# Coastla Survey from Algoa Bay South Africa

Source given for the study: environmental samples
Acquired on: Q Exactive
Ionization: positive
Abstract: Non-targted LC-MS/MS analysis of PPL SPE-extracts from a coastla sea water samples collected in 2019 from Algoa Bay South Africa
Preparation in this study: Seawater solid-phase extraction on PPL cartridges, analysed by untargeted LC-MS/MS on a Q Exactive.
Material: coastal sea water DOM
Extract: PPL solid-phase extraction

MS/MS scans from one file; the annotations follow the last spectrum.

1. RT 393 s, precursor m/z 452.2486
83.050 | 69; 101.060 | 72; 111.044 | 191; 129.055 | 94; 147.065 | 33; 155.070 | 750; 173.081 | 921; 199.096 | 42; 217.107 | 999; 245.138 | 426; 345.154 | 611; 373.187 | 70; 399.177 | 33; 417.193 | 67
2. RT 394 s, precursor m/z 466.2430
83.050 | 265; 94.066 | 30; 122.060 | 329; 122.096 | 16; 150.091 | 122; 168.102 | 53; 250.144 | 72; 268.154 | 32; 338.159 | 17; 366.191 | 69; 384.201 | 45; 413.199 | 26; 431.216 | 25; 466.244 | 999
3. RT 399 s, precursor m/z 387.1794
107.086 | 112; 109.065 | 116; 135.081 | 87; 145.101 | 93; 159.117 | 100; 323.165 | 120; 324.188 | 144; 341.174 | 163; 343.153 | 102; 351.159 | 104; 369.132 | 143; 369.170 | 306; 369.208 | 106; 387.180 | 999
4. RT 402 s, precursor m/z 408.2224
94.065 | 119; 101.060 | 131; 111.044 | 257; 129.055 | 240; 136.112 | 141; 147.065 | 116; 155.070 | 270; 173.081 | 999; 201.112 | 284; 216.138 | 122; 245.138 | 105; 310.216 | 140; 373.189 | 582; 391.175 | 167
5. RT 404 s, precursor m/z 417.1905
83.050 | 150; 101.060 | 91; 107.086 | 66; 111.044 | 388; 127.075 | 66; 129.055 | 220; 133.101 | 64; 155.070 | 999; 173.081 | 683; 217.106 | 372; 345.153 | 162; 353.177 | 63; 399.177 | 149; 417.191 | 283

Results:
1 (452.2486): Ion C20H38NO10+, likely [M+NH4]+ of C20H34O10; structure open. Likely class: Carboxylic acids and derivatives. Estimated probability 0.97.
Assigned peaks: 83.050 C5H7O+ | 101.060 C5H9O2+ | 111.044 C6H7O2+ | 129.055 C6H9O3+ | 155.070 C8H11O3+ | 173.081 C8H13O4+ | 199.096 C10H15O4+ | 217.107 C10H17O5+ | 245.138 C12H21O5+ | 373.187 C18H29O8+ loss of C2H9NO2
2 (466.2430): Composition C24H36NO8+; not identified further.
Assigned peaks: 83.050 C5H7O+ | 94.066 C6H8N+ | 122.060 C7H8NO+ | 122.096 C8H12N+ | 150.091 C9H12NO+ | 168.102 C9H14NO2+ | 250.144 C14H20NO3+ | 366.191 C19H28NO6+ loss of C5H8O2 | 466.244 C24H36NO8+ precursor
3 (387.1794): Composition C22H27O6+; not identified further. Estimated probability 0.98.
Assigned peaks: 107.086 C8H11+ | 109.065 C7H9O+ | 145.101 C11H13+ | 159.117 C12H15+ | 323.165 C21H23O3+ loss of CH2O2 + H2O | 351.159 C22H23O4+ loss of 2 H2O | 369.170 C22H25O5+ loss of H2O | 387.180 C22H27O6+ precursor
4 (408.2224): Ion C18H34NO9+, likely [M+NH4]+ of C18H30O9; structure open.
Structure candidates for C18H30O9 [M+NH4]+, most likely first: 0.13 O=C(O)CCCCC(=O)OCCCCOC(=O)CCCCC(=O)OCCO (in silico) | 0.87 other
Assigned peaks: 101.060 C5H9O2+ | 111.044 C6H7O2+ | 129.055 C6H9O3+ | 147.065 C6H11O4+ | 155.070 C8H11O3+ | 173.081 C8H13O4+ | 201.112 C10H17O4+ | 216.138 C14H18NO+ loss of C4H16O8 | 245.138 C12H21O5+ loss of C6H13NO4
5 (417.1905): Composition C23H29O7+; not identified further. Estimated probability 0.98.
Assigned peaks: 83.050 C5H7O+ | 101.060 C5H9O2+ | 107.086 C8H11+ | 111.044 C6H7O2+ | 127.075 C7H11O2+ | 129.055 C6H9O3+ | 133.101 C10H13+ | 155.070 C8H11O3+ | 173.081 C8H13O4+ | 217.106 C10H17O5+ | 417.191 C23H29O7+ precursor
